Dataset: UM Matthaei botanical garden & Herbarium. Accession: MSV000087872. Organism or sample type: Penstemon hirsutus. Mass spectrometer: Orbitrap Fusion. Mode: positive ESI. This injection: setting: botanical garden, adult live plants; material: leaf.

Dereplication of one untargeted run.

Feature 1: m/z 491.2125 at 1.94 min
69.034	30	C4H5O+
83.050	21	C5H7O+
85.029	16	C4H5O2+
95.086	21	C7H11+
109.102	100	C8H13+
111.044	37	C6H7O2+
119.086	22	C9H11+
121.101	19
123.081	29	C8H11O+
127.039	20	C6H7O3+
129.055	33	C6H9O3+
137.096	61	C9H13O+
147.065	34
147.081	91
165.091	92
183.102	18	C10H15O3+
309.134	18	C16H21O6+
311.149	20	C16H23O6+
-> The ion is C22H35O12+. Confidence 0.97.

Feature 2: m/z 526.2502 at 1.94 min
83.050	4	C5H7O+
93.071	6	C7H9+
95.086	10	C7H11+
109.102	11	C8H13+
119.086	11	C9H11+
123.081	29	C8H11O+
127.039	7	C6H7O3+
137.096	18	C9H13O+
147.081	18
165.091	100
181.085	5	C10H13O3+
183.104	5
291.122	4
309.133	13
327.144	54
-> Ion C22H40NO13+, likely [M+NH4]+ of C22H36O13; structure open. Confidence 0.99.

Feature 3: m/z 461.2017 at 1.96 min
69.034	25	C4H5O+
95.086	26	C7H11+
99.045	29	C5H7O2+
109.102	79	C8H13+
117.055	23	C5H9O3+
119.086	20	C9H11+
121.102	15
123.081	41	C8H11O+
127.039	16	C6H7O3+
135.065	18
137.096	44	C9H13O+
145.050	31	C6H9O4+
147.081	85
163.076	31
165.091	100
181.086	37	C10H13O3+
183.101	18	C10H15O3+
309.134	25	C16H21O6+
-> The ion is C21H33O11+. Confidence 1.00.

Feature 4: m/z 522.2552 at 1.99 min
135.081	5
163.076	13
181.086	100	C10H13O3+
199.096	9	C10H15O4+
224.128	8	C12H18NO3+
325.129	5
343.138	4	C16H23O8+
404.192	13	C18H30NO9+
-> The ion is C23H40NO12+. Class: Prenol lipids. Confidence 0.95.

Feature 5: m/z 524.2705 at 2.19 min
135.081	5
163.075	11
181.086	100	C10H13O3+
199.097	8	C10H15O4+
334.337	5
334.379	12
-> Ion C23H42NO12+, likely [M+NH4]+ of C23H38O12; structure open. Class: Prenol lipids. Confidence 0.94.

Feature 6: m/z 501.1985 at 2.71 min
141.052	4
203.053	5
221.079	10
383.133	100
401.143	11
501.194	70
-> Not annotated.

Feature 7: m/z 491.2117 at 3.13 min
69.034	26	C4H5O+
83.050	21	C5H7O+
95.086	19	C7H11+
107.086	13	C8H11+
109.102	87	C8H13+
111.044	28	C6H7O2+
119.086	20	C9H11+
121.102	35
123.081	21	C8H11O+
127.040	18	C6H7O3+
129.055	31	C6H9O3+
137.096	56	C9H13O+
147.044	100	C9H7O2+
147.065	32
147.081	68
165.091	77
309.133	16	C16H21O6+
311.150	15	C16H23O6+
-> The ion is C22H35O12+. Confidence 0.97.

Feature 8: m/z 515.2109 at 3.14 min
181.086	6	C10H13O3+
199.057	6	C7H12NaO5+
215.054	5	C7H12NaO6+
217.068	14	C7H14NaO6+
221.078	11	C10H14NaO4+
283.095	4
334.390	5
365.120	10	C16H22NaO8+
397.147	100	C17H26NaO9+
415.157	13	C17H28NaO10+
465.126	5
515.218	43
-> Ion C22H36NaO12+, likely [M+Na]+ of C22H36O12; structure open. Class: Prenol lipids. Confidence 0.98.
